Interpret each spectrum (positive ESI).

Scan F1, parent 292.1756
215.1279  344 C11H19O4+, 210.1010  50, 155.1069  130 C9H15O2+, 95.0856  999 C7H11+, 67.0545  75 C5H7+
Call: Ion C13H26NO6+, likely [M+NH4]+ of C13H22O6; structure open. RT = 780 s

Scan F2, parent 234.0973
234.0978  464 precursor, 210.9508  91, 188.0919  588 C8H14NO4+, 84.9597  44, 76.0335  48, 73.0285  999 C3H5O2+, 71.9094  38
Call: Ion formula C9H16NO6+; adduct and structure open. RT = 788 s.
Chance of each structure for C9H15NO6 [M+H]+: 0.07 2-[bis(2-formyloxyethyl)amino]ethyl formate, O=COCCN(CCOC=O)CCOC=O | 0.07 3-[bis(2-carboxyethyl)amino]propanoic acid, O=C(O)CCN(CCC(=O)O)CCC(=O)O | 0.86 something else

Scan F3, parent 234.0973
234.0972  630 precursor, 220.0248  52, 210.9522  49, 188.0918  727 C8H14NO4+, 104.9081  41, 102.0760  46, 79.9837  44, 73.0285  999 C3H5O2+
Call: Ion C9H16NO6+, likely [M+H]+ of C9H15NO6; structure open. RT = 796 s

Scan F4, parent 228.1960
228.1961  379 precursor, 211.1698  224 C13H23O2+, 193.1590  473 C13H21O+, 175.1482  881 C13H19+, 151.1485  106 C11H19+, 147.1173  107 C11H15+, 133.1013  206 C10H13+, 119.0855  146 C9H11+, 111.0806  119 C7H11O+, 109.1013  591 C8H13+, 97.1012  293 C7H13+, 95.0856  999 C7H11+, 93.0700  100 C7H9+, 83.0855  412 C6H11+, 81.0699  422 C6H9+, 69.0700  164 C5H9+, 67.0545  216 C5H7+, 55.0546  161 C4H7+
Call: Ion formula C13H26NO2+; adduct and structure open. RT = 802 s

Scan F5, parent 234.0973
234.0976  504 precursor, 188.0919  579 C8H14NO4+, 151.8171  43, 140.9709  38, 75.8860  43, 73.0285  999 C3H5O2+, 69.0594  38, 61.0335  39
Call: Ion C9H16NO6+, likely [M+H]+ of C9H15NO6; structure open. Class: Carboxylic acids and derivatives. RT = 805 s.
Chance of each structure for C9H15NO6 [M+H]+: 0.28 2-[bis(2-formyloxyethyl)amino]ethyl formate, O=COCCN(CCOC=O)CCOC=O | 0.04 3-[bis(2-formyloxyethyl)amino]propanoic acid, O=COCCN(CCOC=O)CCC(=O)O | 0.68 something else

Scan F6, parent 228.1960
228.1962  427 precursor, 211.1694  221 C13H23O2+, 193.1590  600 C13H21O+, 175.1483  967 C13H19+, 151.1481  129 C11H19+, 147.1169  143 C11H15+, 133.1013  241 C10H13+, 119.0856  199 C9H11+, 111.0806  115 C7H11O+, 109.1013  676 C8H13+, 97.1013  324 C7H13+, 95.0856  999 C7H11+, 93.0700  118 C7H9+, 83.0856  444 C6H11+, 81.0700  412 C6H9+, 69.0700  246 C5H9+, 67.0544  293 C5H7+, 55.0546  185 C4H7+
Call: Ion formula C13H26NO2+; adduct and structure open. RT = 806 s

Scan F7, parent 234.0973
234.0973  452 precursor, 210.9515  48, 188.0917  624 C8H14NO4+, 100.0985  43, 84.9595  45, 73.0285  999 C3H5O2+, 63.9510  41
Call: Ion formula C9H16NO6+; adduct and structure open. RT = 809 s.
Chance of each structure for C9H15NO6 [M+H]+: 0.07 2-[bis(2-formyloxyethyl)amino]ethyl formate, O=COCCN(CCOC=O)CCOC=O | 0.07 3-[bis(2-carboxyethyl)amino]propanoic acid, O=C(O)CCN(CCC(=O)O)CCC(=O)O | 0.86 something else

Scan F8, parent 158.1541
158.1541  999 precursor, 139.9896  18, 135.9460  24, 128.9507  45, 125.0025  149, 106.9921  105, 102.0914  273 C5H12NO+, 97.0075  33, 90.9766  16, 64.8994  13, 57.0702  65 C4H9+
Call: Ion formula C9H20NO+; adduct and structure open. RT = 814 s

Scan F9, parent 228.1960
228.1960  387 precursor, 211.1698  233 C13H23O2+, 193.1588  572 C13H21O+, 175.1479  999 C13H19+, 151.1482  148 C11H19+, 147.1171  138 C11H15+, 133.1015  227 C10H13+, 119.0859  198 C9H11+, 111.0805  141 C7H11O+, 109.1012  660 C8H13+, 97.1015  241 C7H13+, 95.0856  931 C7H11+, 93.0698  138 C7H9+, 83.0855  417 C6H11+, 81.0701  424 C6H9+, 69.0701  223 C5H9+, 67.0545  260 C5H7+, 55.0546  160 C4H7+
Call: Ion formula C13H26NO2+; adduct and structure open. RT = 815 s

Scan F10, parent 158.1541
158.1541  999 precursor, 128.9514  24, 125.0027  142, 116.1073  19 C6H14NO+, 116.0183  18, 106.9920  125, 102.0915  295 C5H12NO+, 97.0080  37, 78.9972  27, 57.0701  62 C4H9+, 55.9347  27, 51.0057  16
Call: Ion formula C9H20NO+; adduct and structure open. RT = 818 s

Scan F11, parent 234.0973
234.0974  474 precursor, 226.9239  44, 188.0919  579 C8H14NO4+, 116.0706  45 C5H10NO2+, 73.0285  999 C3H5O2+, 72.0858  37
Call: Ion formula C9H16NO6+; adduct and structure open. RT = 826 s.
Chance of each structure for C9H15NO6 [M+H]+: 0.42 2-[bis(2-formyloxyethyl)amino]ethyl formate, O=COCCN(CCOC=O)CCOC=O | 0.05 3-[bis(2-formyloxyethyl)amino]propanoic acid, O=COCCN(CCOC=O)CCC(=O)O | 0.04 3-[bis(2-carboxyethyl)amino]propanoic acid, O=C(O)CCN(CCC(=O)O)CCC(=O)O | 0.49 something else

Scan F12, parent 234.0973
234.0975  410 precursor, 210.9484  44, 188.0916  572 C8H14NO4+, 84.9597  39, 73.0285  999 C3H5O2+, 54.0076  38
Call: Ion formula C9H16NO6+; adduct and structure open. RT = 830 s.
Chance of each structure for C9H15NO6 [M+H]+: 0.07 2-[bis(2-formyloxyethyl)amino]ethyl formate, O=COCCN(CCOC=O)CCOC=O | 0.07 3-[bis(2-carboxyethyl)amino]propanoic acid, O=C(O)CCN(CCC(=O)O)CCC(=O)O | 0.86 something else

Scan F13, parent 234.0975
234.0974  493 precursor, 188.0917  521 C8H14NO4+, 186.9410  44, 107.9670  44, 106.0260  40, 80.9479  44, 73.0285  999 C3H5O2+, 65.9086  39
Call: Ion formula probably C9H16NO6+. RT = 834 s

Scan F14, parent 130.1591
130.1593  999 precursor, 88.9526  84, 74.0964  189 C4H12N+, 57.0702  102 C4H9+
Call: Ion formula C8H20N+; adduct and structure open. Class: Organonitrogen compounds. RT = 838 s

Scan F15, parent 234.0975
234.0972  444 precursor, 228.7648  43, 210.1523  57, 188.0921  642 C8H14NO4+, 175.2006  39, 125.1302  42, 107.9668  51, 73.1031  46, 73.0285  999 C3H5O2+, 72.0642  37
Call: Ion formula C9H16NO6+; adduct and structure open. RT = 838 s

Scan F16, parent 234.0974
234.0977  502 precursor, 188.0919  555 C8H14NO4+, 165.1485  32, 116.0707  38, 73.0285  999 C3H5O2+
Call: Ion formula C9H16NO6+; adduct and structure open. RT = 847 s.
Chance of each structure for C9H15NO6 [M+H]+: 0.42 2-[bis(2-formyloxyethyl)amino]ethyl formate, O=COCCN(CCOC=O)CCOC=O | 0.05 3-[bis(2-formyloxyethyl)amino]propanoic acid, O=COCCN(CCOC=O)CCC(=O)O | 0.04 3-[bis(2-carboxyethyl)amino]propanoic acid, O=C(O)CCN(CCC(=O)O)CCC(=O)O | 0.49 something else

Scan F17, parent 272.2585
272.2586  559 precursor, 254.2480  999 C16H32NO+, 100.0759  115 C5H10NO+, 86.0601  42 C4H8NO+
Call: Ion C16H34NO2+, likely [M+H]+ of C16H33NO2; structure open. RT = 849 s.
Chance of each structure for C16H33NO2 [M+H]+: 0.11 CCCCCCCCCCCCN1CCOC(O)C1 (in silico) | 0.89 something else

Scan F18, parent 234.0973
234.0971  509 precursor, 188.0918  585 C8H14NO4+, 116.0712  41 C5H10NO2+, 73.0285  999 C3H5O2+, 70.0082  32
Call: Ion formula C9H16NO6+; adduct and structure open. Class: Carboxylic acids and derivatives. RT = 855 s.
Chance of each structure for C9H15NO6 [M+H]+: 0.42 2-[bis(2-formyloxyethyl)amino]ethyl formate, O=COCCN(CCOC=O)CCOC=O | 0.05 3-[bis(2-formyloxyethyl)amino]propanoic acid, O=COCCN(CCOC=O)CCC(=O)O | 0.04 3-[bis(2-carboxyethyl)amino]propanoic acid, O=C(O)CCN(CCC(=O)O)CCC(=O)O | 0.49 something else

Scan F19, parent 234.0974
234.0975  504 precursor, 210.9492  44, 188.0921  546 C8H14NO4+, 116.0705  38, 73.0285  999 C3H5O2+
Call: Ion formula C9H16NO6+; adduct and structure open. RT = 859 s.
Chance of each structure for C9H15NO6 [M+H]+: 0.42 2-[bis(2-formyloxyethyl)amino]ethyl formate, O=COCCN(CCOC=O)CCOC=O | 0.05 3-[bis(2-formyloxyethyl)amino]propanoic acid, O=COCCN(CCOC=O)CCC(=O)O | 0.04 3-[bis(2-carboxyethyl)amino]propanoic acid, O=C(O)CCN(CCC(=O)O)CCC(=O)O | 0.49 something else

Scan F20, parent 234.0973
234.0974  439 precursor, 210.9499  52, 188.0918  649 C8H14NO4+, 184.8956  35, 159.8029  34, 116.0704  54 C5H10NO2+, 73.0285  999 C3H5O2+
Call: Ion formula C9H16NO6+; adduct and structure open. Class: Carboxylic acids and derivatives. RT = 863 s.
Chance of each structure for C9H15NO6 [M+H]+: 0.42 2-[bis(2-formyloxyethyl)amino]ethyl formate, O=COCCN(CCOC=O)CCOC=O | 0.05 3-[bis(2-formyloxyethyl)amino]propanoic acid, O=COCCN(CCOC=O)CCC(=O)O | 0.04 3-[bis(2-carboxyethyl)amino]propanoic acid, O=C(O)CCN(CCC(=O)O)CCC(=O)O | 0.49 something else

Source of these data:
MS platform: Q Exactive HF
Preparation in this study: Untargeted LC-MS on Q Exactive HF with data-dependent acquisition, reversed-phase and HILIC, positive mode.
Run type: pooled QC
Method: reversed-phase LC, positive mode, DDA
Dataset: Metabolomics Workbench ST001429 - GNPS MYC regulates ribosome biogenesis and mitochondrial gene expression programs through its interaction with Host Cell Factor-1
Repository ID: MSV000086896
